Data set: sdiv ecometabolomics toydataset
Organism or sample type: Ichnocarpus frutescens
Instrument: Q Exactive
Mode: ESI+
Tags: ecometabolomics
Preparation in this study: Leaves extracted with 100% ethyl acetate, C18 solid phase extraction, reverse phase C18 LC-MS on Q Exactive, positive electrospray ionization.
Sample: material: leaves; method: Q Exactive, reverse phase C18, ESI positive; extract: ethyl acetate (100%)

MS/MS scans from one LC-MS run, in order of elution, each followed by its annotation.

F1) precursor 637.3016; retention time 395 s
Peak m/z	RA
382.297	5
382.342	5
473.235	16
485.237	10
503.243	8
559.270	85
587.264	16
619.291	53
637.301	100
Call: Fragments: 619.291 C37H39N4O5+, 559.270 C35H35N4O3+. C37H41N4O6+; most likely C37H40N4O6 as [M+H]+. No structure assigned. Likely class: Tetrapyrroles and derivatives. Estimated probability 0.95.

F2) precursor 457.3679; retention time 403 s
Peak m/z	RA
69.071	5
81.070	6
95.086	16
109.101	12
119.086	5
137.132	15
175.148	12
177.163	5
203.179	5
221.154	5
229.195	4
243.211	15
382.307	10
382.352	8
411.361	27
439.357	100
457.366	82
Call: Main product ions: 439.357 C30H47O2+, 411.361 C29H47O+, 243.211 C18H27+, 95.086 C7H11+. Composition C30H49O3+; not identified further. Estimated probability 1.00.

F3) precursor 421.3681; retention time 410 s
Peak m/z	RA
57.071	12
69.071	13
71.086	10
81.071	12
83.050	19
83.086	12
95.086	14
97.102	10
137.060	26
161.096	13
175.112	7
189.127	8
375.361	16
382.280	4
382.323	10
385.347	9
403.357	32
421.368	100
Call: Fragment formulas: 403.357 C27H47O2+, 137.060 C8H9O2+. Composition C27H49O3+; not identified further. Estimated probability 0.97.

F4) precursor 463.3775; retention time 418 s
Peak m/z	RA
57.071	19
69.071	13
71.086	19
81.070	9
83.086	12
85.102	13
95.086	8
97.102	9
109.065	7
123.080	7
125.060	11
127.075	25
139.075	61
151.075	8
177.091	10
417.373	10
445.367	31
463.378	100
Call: Main product ions: 445.367 C29H49O3+, 139.075 C8H11O2+, 127.075 C7H11O2+, 57.071 C4H9+. Composition C29H51O4+; not identified further. Estimated probability 0.99.

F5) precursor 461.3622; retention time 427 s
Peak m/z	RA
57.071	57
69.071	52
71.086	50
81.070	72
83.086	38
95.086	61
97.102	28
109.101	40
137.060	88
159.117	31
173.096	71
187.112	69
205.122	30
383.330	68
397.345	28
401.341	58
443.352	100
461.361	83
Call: Fragments: 443.352 C29H47O3+, 137.060 C8H9O2+. Composition C29H49O4+; not identified further. Estimated probability 0.92.

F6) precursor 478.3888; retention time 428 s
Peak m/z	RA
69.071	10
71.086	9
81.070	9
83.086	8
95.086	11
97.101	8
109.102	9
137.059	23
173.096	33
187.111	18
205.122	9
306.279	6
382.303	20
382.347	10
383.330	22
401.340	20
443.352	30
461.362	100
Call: Fragment formulas: 461.362 C29H49O4+, 443.352 C29H47O3+, 173.096 C12H13O+. Composition C29H52NO4+; not identified further. Estimated probability 0.99.

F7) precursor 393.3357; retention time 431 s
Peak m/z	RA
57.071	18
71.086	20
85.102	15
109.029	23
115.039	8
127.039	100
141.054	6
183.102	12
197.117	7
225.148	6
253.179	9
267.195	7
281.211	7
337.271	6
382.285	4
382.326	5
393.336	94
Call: Main product ions: 127.039 C6H7O3+, 109.029 C6H5O2+, 71.086 C5H11+, 57.071 C4H9+. Composition C25H45O3+; not identified further. Estimated probability 0.99.

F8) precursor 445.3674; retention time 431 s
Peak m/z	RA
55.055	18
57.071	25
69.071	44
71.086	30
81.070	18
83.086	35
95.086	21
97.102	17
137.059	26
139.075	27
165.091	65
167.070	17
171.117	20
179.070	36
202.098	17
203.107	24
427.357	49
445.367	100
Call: Composition C29H49O3+; not identified further. Likely class: Prenol lipids. Estimated probability 1.00.

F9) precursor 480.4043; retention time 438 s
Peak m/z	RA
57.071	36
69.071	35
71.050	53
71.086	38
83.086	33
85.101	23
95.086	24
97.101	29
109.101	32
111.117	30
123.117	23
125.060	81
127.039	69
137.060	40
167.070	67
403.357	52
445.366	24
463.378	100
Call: Peaks explained: 463.378 C29H51O4+, 167.070 C9H11O3+, 127.039 C6H7O3+, 125.060 C7H9O2+. C29H54NO4+; most likely C29H50O4 as [M+NH4]+. No structure assigned. Estimated probability 0.93.
Possible structures for C29H50O4 [M+NH4]+ (probability): Alpha-Tocospiro A, CC(=O)C1(O)C(C)=C(C)C(=O)C12CCC(C)(CCCC(C)CCCC(C)CCCC(C)C)O2 28%; CC(=O)C12OC(C)(CCCC(C)CCCC(C)CCCC(C)C)CCC1(O)C(=O)C(C)=C2C 5%; something else 67%

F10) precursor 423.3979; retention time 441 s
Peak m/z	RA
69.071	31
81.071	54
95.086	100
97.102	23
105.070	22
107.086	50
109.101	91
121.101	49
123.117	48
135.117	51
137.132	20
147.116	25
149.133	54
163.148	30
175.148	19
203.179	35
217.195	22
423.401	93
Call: Main product ions: 109.101 C8H13+, 95.086 C7H11+, 81.071 C6H9+. Composition C31H51+; not identified further. Estimated probability 0.92.

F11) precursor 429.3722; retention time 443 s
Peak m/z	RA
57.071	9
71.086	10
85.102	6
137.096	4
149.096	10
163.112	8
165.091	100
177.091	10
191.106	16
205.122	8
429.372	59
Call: Fragment formulas: 191.106 C12H15O2+, 177.091 C11H13O2+, 165.091 C10H13O2+, 149.096 C10H13O+, 71.086 C5H11+, 57.071 C4H9+. Composition C29H49O2+; not identified further. Likely class: Prenol lipids. Estimated probability 0.99.
Possible structures (probability): Cc1c(C)c2c(c(C)c1O)C=CC(C)(CCCC(C)CCCC(C)CCCC(C)C)O2 as [M+H]+ 12%; Tocopherylquinone, CC1=C(C)C(=O)C(CCC(C)(O)CCCC(C)CCCC(C)CCCC(C)C)=C(C)C1=O as [M+H-H2O]+ 9%; Cc1c(C)c2c(c(C)c1O)CCC(C)(CCCC(C)CCCC(C)CCCC(C)(C)O)O2 as [M+H-H2O]+ 4%; 13-hydroxy-alpha-tocopherol, Cc1c(C)c2c(c(C)c1O)CCC(C)(CCCC(C)CCCC(C)CCCC(C)CO)O2 as [M+H-H2O]+ 3%; something else 72%

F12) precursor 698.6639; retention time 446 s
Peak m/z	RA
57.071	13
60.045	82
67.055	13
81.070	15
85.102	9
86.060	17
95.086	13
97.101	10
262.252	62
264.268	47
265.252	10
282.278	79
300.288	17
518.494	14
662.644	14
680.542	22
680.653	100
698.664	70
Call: C43H88NO5+; most likely C43H87NO5 as [M+H]+. No structure assigned. Likely class: Sphingolipids. Estimated probability 0.95.
